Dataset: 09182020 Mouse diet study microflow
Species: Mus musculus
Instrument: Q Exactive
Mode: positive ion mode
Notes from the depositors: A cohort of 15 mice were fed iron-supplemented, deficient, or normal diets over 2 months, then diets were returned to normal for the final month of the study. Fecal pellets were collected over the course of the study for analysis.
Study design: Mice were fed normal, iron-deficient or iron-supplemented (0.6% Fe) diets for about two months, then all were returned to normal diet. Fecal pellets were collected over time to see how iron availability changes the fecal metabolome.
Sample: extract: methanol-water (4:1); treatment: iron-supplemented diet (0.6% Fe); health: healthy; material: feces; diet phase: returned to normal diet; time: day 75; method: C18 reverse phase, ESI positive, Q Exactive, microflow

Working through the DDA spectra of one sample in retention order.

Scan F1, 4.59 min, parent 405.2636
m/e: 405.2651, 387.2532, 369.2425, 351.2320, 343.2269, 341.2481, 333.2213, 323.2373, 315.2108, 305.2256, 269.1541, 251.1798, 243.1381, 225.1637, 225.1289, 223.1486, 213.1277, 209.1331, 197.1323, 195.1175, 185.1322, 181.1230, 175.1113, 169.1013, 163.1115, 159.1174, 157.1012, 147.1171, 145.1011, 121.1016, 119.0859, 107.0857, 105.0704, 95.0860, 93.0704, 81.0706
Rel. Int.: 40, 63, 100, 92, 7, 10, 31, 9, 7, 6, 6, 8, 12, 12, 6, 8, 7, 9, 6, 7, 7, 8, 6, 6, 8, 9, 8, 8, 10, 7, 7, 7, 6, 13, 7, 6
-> Ion formula C24H37O5+; adduct and structure open. Class: Steroids and steroid derivatives.
Peak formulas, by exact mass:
81.0706 = C6H9+
93.0704 = C7H9+
95.0860 = C7H11+
105.0704 = C8H9+
107.0857 = C8H11+
119.0859 = C9H11+
145.1011 = C11H13+
147.1171 = C11H15+
157.1012 = C12H13+
159.1174 = C12H15+
163.1115 = C11H15O+
169.1013 = C13H13+
175.1113 = C12H15O+
181.1230 = C11H17O2+
185.1322 = C14H17+
195.1175 = C15H15+
197.1323 = C15H17+
209.1331 = C16H17+
213.1277 = C15H17O+
225.1637 = C17H21+
243.1381 = C16H19O2+
315.2108 = C24H27+
323.2373 = C23H31O+
333.2213 = C24H29O+
341.2481 = C23H33O2+
343.2269 = C22H31O3+
351.2320 = C24H31O2+
369.2425 = C24H33O3+
387.2532 = C24H35O4+
405.2651 = precursor

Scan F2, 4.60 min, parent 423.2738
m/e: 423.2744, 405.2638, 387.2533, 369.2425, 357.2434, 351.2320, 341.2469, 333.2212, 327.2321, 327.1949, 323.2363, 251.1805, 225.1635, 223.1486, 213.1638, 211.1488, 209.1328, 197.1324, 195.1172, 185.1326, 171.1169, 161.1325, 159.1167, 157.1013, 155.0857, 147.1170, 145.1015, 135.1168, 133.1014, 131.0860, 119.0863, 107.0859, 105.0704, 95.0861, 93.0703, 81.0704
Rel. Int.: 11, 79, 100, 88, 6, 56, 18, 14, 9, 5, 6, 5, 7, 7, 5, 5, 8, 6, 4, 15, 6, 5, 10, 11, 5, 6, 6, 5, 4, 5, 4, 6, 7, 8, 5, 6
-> Level 3: related to the [M+H]+ ion of 3a-7,12-diketo-cholanic-acid, CC(CCC(=O)O)C1CCC2C3C(=O)CC4CC(O)CCC4(C)C3CC(=O)C12C, with +H2O (+18.0106 Da). Ion formula C24H39O6+. Probably water added: a hydrated form, or a less dehydrated ion of the same compound; the site is not known. The formula is firmer than the structure.
Peak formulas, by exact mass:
93.0703 = C7H9+
95.0861 = C7H11+
105.0704 = C8H9+
107.0859 = C8H11+
119.0863 = C9H11+
131.0860 = C10H11+
133.1014 = C10H13+
145.1015 = C11H13+
147.1170 = C11H15+
155.0857 = C12H11+
157.1013 = C12H13+
159.1167 = C12H15+
161.1325 = C12H17+
171.1169 = C13H15+
185.1326 = C14H17+
195.1172 = C15H15+
197.1324 = C15H17+
209.1328 = C16H17+
211.1488 = C16H19+
223.1486 = C17H19+
333.2212 = C24H29O+
351.2320 = C24H31O2+
369.2425 = C24H33O3+
387.2533 = C24H35O4+
405.2638 = C24H37O5+
423.2744 = precursor

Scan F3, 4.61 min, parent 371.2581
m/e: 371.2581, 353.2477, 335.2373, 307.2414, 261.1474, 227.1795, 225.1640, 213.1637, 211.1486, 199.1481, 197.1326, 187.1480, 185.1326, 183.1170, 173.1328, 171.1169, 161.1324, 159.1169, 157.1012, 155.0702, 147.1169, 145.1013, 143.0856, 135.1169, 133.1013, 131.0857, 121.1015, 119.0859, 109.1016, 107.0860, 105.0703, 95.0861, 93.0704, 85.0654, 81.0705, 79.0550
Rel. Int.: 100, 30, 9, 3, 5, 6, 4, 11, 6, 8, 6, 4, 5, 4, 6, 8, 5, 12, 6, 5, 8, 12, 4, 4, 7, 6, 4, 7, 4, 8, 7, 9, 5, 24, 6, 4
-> Ion formula C24H35O3+; adduct and structure open.
Peak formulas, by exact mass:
79.0550 = C6H7+
81.0705 = C6H9+
85.0654 = C5H9O+
93.0704 = C7H9+
95.0861 = C7H11+
105.0703 = C8H9+
107.0860 = C8H11+
109.1016 = C8H13+
119.0859 = C9H11+
131.0857 = C10H11+
133.1013 = C10H13+
135.1169 = C10H15+
143.0856 = C11H11+
145.1013 = C11H13+
147.1169 = C11H15+
155.0702 = C8H11O3+
157.1012 = C12H13+
159.1169 = C12H15+
161.1324 = C12H17+
171.1169 = C13H15+
173.1328 = C13H17+
183.1170 = C14H15+
185.1326 = C14H17+
187.1480 = C14H19+
197.1326 = C15H17+
199.1481 = C15H19+
211.1486 = C16H19+
213.1637 = C16H21+
225.1640 = C17H21+
227.1795 = C17H23+
335.2373 = C24H31O+
353.2477 = C24H33O2+
371.2581 = precursor

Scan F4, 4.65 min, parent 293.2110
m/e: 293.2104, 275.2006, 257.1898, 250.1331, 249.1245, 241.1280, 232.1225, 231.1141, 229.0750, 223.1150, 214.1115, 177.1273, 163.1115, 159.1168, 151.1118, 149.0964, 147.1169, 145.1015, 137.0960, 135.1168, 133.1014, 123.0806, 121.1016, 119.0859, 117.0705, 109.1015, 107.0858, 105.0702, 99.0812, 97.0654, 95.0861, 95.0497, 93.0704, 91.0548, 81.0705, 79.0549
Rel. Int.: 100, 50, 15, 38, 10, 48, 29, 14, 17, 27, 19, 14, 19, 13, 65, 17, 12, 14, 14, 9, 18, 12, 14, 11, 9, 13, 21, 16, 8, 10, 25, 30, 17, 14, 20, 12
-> Ion formula C18H29O3+; adduct and structure open.
Peak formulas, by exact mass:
79.0549 = C6H7+
81.0705 = C6H9+
91.0548 = C7H7+
93.0704 = C7H9+
95.0497 = C6H7O+
95.0861 = C7H11+
97.0654 = C6H9O+
99.0812 = C6H11O+
105.0702 = C8H9+
107.0858 = C8H11+
109.1015 = C8H13+
117.0705 = C9H9+
119.0859 = C9H11+
123.0806 = C8H11O+
133.1014 = C10H13+
135.1168 = C10H15+
137.0960 = C9H13O+
145.1015 = C11H13+
147.1169 = C11H15+
149.0964 = C10H13O+
151.1118 = C10H15O+
159.1168 = C12H15+
163.1115 = C11H15O+
177.1273 = C12H17O+
257.1898 = C18H25O+
275.2006 = C18H27O2+
293.2104 = precursor

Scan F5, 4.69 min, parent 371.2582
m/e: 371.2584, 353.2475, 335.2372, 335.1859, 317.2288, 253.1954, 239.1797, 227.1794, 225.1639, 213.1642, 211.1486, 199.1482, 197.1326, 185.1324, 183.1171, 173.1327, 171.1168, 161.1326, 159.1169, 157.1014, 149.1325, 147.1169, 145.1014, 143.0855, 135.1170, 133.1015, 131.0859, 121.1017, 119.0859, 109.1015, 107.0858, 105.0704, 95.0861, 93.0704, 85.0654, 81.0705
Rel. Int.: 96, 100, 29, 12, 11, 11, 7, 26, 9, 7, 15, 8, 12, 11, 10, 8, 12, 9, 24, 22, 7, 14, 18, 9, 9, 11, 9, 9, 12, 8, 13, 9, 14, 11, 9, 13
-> Ion formula C24H35O3+; adduct and structure open. Class: Steroids and steroid derivatives.
Peak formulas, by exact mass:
81.0705 = C6H9+
85.0654 = C5H9O+
93.0704 = C7H9+
95.0861 = C7H11+
105.0704 = C8H9+
107.0858 = C8H11+
109.1015 = C8H13+
119.0859 = C9H11+
131.0859 = C10H11+
133.1015 = C10H13+
135.1170 = C10H15+
143.0855 = C11H11+
145.1014 = C11H13+
147.1169 = C11H15+
149.1325 = C11H17+
157.1014 = C12H13+
159.1169 = C12H15+
161.1326 = C12H17+
171.1168 = C13H15+
173.1327 = C13H17+
183.1171 = C14H15+
185.1324 = C14H17+
197.1326 = C15H17+
199.1482 = C15H19+
211.1486 = C16H19+
213.1642 = C16H21+
225.1639 = C17H21+
227.1794 = C17H23+
239.1797 = C18H23+
253.1954 = C19H25+
335.2372 = C24H31O+
353.2475 = C24H33O2+
371.2584 = precursor

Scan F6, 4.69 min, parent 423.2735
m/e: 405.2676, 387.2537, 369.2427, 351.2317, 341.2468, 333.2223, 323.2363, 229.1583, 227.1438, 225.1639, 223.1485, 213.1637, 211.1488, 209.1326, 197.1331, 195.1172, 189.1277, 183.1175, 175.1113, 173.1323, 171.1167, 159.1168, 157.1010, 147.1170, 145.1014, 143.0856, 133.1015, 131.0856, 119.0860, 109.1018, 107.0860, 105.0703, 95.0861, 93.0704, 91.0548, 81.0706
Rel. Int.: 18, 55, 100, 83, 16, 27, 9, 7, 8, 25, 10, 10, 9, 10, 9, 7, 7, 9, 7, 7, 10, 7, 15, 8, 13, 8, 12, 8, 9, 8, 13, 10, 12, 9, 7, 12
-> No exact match. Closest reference: a known compound, CC(CCC(=O)O)C1CCC2C3C(=O)C(O)C4CC(O)CCC4(C)C3CCC12C ([M+H]+ 407.2792), shifted by +15.9949 (+O). So [M+H]+ of C24H38O6. The scaffold is a hypothesis.
Peak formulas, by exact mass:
81.0706 = C6H9+
93.0704 = C7H9+
95.0861 = C7H11+
105.0703 = C8H9+
107.0860 = C8H11+
109.1018 = C8H13+
119.0860 = C9H11+
131.0856 = C10H11+
133.1015 = C10H13+
143.0856 = C11H11+
145.1014 = C11H13+
147.1170 = C11H15+
157.1010 = C12H13+
159.1168 = C12H15+
171.1167 = C13H15+
173.1323 = C13H17+
175.1113 = C12H15O+
183.1175 = C14H15+
189.1277 = C13H17O+
197.1331 = C15H17+
211.1488 = C16H19+
225.1639 = C17H21+
227.1438 = C16H19O+
229.1583 = C16H21O+
333.2223 = C24H29O+
351.2317 = C24H31O2+
369.2427 = C24H33O3+
387.2537 = C24H35O4+

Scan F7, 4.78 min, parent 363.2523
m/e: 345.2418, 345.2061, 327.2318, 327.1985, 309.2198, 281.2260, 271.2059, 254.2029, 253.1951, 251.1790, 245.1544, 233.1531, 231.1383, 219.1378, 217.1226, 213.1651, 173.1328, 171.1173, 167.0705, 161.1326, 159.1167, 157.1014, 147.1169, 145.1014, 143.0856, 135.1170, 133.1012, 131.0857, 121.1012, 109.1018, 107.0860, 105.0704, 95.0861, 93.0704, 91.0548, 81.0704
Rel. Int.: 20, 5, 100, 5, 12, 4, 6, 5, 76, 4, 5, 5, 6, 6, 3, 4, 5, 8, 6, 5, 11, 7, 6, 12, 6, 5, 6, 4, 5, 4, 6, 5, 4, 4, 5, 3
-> Ion formula C22H35O4+; adduct and structure open.
Possible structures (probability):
Bisnorcholic acid, CC(C(=O)O)C1CCC2C3C(O)CC4CC(O)CCC4(C)C3CC(O)C12C as [M+H-H2O]+, p=0.41
Dinoravicholic acid, CC(C(=O)O)C1C(O)CC2C3C(O)CC4CC(O)CCC4(C)C3CCC21C as [M+H-H2O]+, p=0.12
CC1C(=O)OC2CC3C4CCC5CC(O)CCC5(C)C4CC(O)C3(C)C21 as [M+H]+, p=0.04
other, p=0.43
Peak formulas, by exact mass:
91.0548 = C7H7+
93.0704 = C7H9+
105.0704 = C8H9+
107.0860 = C8H11+
133.1012 = C10H13+
135.1170 = C10H15+
143.0856 = C11H11+
145.1014 = C11H13+
147.1169 = C11H15+
157.1014 = C12H13+
159.1167 = C12H15+
161.1326 = C12H17+
167.0705 = C9H11O3+
171.1173 = C13H15+
173.1328 = C13H17+
219.1378 = C14H19O2+
231.1383 = C15H19O2+
245.1544 = C16H21O2+
251.1790 = C19H23+
253.1951 = C19H25+
271.2059 = C19H27O+
281.2260 = C21H29+
327.2318 = C22H31O2+
345.2418 = C22H33O3+

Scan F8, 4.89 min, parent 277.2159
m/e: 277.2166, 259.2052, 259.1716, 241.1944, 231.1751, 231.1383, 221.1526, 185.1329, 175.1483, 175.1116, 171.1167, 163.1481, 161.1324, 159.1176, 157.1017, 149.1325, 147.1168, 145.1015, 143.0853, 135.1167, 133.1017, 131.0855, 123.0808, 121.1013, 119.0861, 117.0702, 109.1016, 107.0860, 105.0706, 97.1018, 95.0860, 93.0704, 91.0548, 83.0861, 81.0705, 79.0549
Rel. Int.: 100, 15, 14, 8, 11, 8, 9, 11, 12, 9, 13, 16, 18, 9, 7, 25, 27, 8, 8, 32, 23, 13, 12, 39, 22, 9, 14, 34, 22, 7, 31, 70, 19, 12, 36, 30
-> Ion formula C18H29O2+; adduct and structure open.
Peak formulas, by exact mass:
79.0549 = C6H7+
81.0705 = C6H9+
83.0861 = C6H11+
91.0548 = C7H7+
93.0704 = C7H9+
95.0860 = C7H11+
97.1018 = C7H13+
105.0706 = C8H9+
107.0860 = C8H11+
109.1016 = C8H13+
117.0702 = C9H9+
119.0861 = C9H11+
123.0808 = C8H11O+
131.0855 = C10H11+
133.1017 = C10H13+
135.1167 = C10H15+
143.0853 = C11H11+
145.1015 = C11H13+
147.1168 = C11H15+
149.1325 = C11H17+
159.1176 = C12H15+
161.1324 = C12H17+
163.1481 = C12H19+
175.1116 = C12H15O+
175.1483 = C13H19+
231.1751 = C16H23O+
259.2052 = C18H27O+
277.2166 = precursor
